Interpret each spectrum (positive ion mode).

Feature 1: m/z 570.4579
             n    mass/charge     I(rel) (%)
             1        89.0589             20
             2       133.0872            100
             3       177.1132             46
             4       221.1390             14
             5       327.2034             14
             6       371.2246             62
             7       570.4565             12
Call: Ion C29H64NO9+, likely [M+NH4]+ of C29H60O9; structure open. RT 489 s.
Structure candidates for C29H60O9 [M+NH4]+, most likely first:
  0.23 CCCCCCCCCCCC(C)OCCOCCOCCOCCOCCOCCOCCOCCO
  0.06 CCCCCCCCCCCCCOCCOCCOCCOCCOCCOCCOCCOCCO
  0.03 CCCCCCC(CCCCCC)OCCOCCOCCOCCOCCOCCOCCOCCO (in silico)
  0.68 something else
Assigned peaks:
  89.0589: C4H9O2+
  133.0872: C6H13O3+
  177.1132: C8H17O4+
  221.1390: C10H21O5+
  327.2034: C14H31O8+
  570.4565: C29H64NO9+ (precursor)

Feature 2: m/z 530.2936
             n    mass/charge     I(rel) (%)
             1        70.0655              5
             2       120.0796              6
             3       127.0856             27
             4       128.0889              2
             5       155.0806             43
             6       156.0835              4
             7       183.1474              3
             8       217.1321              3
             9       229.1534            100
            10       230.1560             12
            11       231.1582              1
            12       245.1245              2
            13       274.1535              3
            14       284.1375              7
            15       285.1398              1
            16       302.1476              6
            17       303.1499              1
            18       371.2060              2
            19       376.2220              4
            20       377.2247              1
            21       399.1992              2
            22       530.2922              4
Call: Ion C27H40N5O6+, likely [M+H]+ of C27H39N5O6; structure open. Likely class: Polypeptides. RT 252 s.
Structure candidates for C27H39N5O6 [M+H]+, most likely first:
  0.45 CCC(C)C(NC(=O)C1CCCN1C(=O)C(Cc1ccccc1)NC(=O)C1CCCN1C(=O)CN)C(=O)O
  0.14 CC(C)CC(NC(=O)C1CCCN1C(=O)C(Cc1ccccc1)NC(=O)C1CCCN1C(=O)CN)C(=O)O
  0.41 something else
Assigned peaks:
  70.0655: C4H8N+
  155.0806: C5H9N5O+•
  302.1476: C11H20N5O5+
  530.2922: C27H40N5O6+ (precursor)

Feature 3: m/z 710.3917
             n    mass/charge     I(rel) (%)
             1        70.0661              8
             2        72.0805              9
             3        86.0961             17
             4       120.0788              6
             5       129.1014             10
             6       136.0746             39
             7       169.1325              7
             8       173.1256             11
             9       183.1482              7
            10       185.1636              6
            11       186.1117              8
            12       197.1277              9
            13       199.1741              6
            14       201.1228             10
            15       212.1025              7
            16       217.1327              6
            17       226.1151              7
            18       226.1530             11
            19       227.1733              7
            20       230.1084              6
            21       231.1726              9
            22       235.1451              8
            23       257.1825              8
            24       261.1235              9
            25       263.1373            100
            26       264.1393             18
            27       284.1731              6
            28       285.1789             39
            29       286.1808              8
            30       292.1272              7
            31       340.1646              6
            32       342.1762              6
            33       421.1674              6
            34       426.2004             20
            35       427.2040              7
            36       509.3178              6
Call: Level 4: C39H48FN9O3 | [M+H]+. RT 308 s.
Assigned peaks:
  70.0661: C4H8N+
  72.0805: C4H10N+
  86.0961: C5H12N+
  230.1084: C13H13FN3+
  231.1726: C9H20FN6+
  257.1825: C9H21N8O+

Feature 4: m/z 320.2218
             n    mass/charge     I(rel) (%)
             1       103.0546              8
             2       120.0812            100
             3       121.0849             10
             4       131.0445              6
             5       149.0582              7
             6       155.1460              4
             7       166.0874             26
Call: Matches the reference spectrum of Phe-C10:0. Formula C19H29NO3, ion [M+H]+, structure CCCCCCCCCC(=O)NC(Cc1ccccc1)C(=O)O. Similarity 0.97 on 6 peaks. RT 414 s.
Assigned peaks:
  103.0546: C8H7+
  120.0812: C8H10N+ phenylalanine immonium
  166.0874: C9H12NO2+ (piece *NC(Cc1ccccc1)C(=O)O)

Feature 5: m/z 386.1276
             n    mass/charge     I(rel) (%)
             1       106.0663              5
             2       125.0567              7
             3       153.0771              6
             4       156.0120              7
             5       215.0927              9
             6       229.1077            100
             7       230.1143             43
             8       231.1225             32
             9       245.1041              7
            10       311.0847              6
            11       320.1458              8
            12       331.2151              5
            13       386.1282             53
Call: Ion C18H20N5O3S+, likely [M+H]+ of C18H19N5O3S; structure open. Likely class: Benzene and substituted derivatives. RT 353 s.
Structure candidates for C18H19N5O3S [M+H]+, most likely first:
  0.11 Nc1ccc(S(=O)(=O)Nc2nc3ccccc3nc2N2CCOCC2)cc1
  0.89 something else
Assigned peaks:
  106.0663: C7H8N+
  153.0771: C6H9N4O+
  156.0120: C6H6NO2S+
  215.0927: C11H11N4O+
  229.1077: C12H13N4O+
  245.1041: C12H13N4O2+
  311.0847: C17H15N2O2S+
  386.1282: C18H20N5O3S+ (precursor)

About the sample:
Source given for the study: food metagenome
MS platform: maXis
Study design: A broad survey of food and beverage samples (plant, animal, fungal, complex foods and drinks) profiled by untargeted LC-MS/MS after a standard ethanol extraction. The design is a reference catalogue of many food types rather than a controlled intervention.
This injection: material: Cheese_goat_semi_hard_or_soft; method: C18 reverse phase UHPLC, ESI positive, Bruker maXis impact HD; setting: solid material, frozen; extract: ethanol-water (19:1)
Project: GFOP - Food - Beverage - Data set 1
